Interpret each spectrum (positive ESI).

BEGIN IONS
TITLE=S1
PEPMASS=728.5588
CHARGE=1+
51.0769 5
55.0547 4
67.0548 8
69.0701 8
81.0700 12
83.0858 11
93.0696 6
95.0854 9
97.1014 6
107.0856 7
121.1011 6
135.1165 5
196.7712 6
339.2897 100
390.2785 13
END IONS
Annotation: The ion is C41H79NO7P+. Likely class: Glycerophospholipids. RT = 9.5 min.
Peak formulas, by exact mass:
- 55.0547 = C4H7+
- 67.0548 = C5H7+
- 69.0701 = C5H9+
- 81.0700 = C6H9+
- 83.0858 = C6H11+
- 93.0696 = C7H9+
- 95.0854 = C7H11+
- 97.1014 = C7H13+
- 107.0856 = C8H11+
- 121.1011 = C9H13+
- 135.1165 = C10H15+
- 339.2897 = C21H39O3+

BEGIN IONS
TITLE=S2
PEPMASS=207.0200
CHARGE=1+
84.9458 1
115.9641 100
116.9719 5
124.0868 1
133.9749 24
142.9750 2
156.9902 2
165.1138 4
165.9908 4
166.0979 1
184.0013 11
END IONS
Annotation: No confident match or formula. RT = 9.5 min

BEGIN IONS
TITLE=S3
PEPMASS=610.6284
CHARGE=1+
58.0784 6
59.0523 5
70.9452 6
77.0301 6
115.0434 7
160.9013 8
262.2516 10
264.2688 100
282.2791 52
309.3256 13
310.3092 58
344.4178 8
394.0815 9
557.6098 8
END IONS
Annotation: No confident match or formula. RT = 9.6 min

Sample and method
Source: Mus musculus
Instrument: Q Exactive
Preparation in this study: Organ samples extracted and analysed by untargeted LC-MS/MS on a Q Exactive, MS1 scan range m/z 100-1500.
Sex: female
Material: heart
Dataset: ABX 3D Mouse Plates 22-28
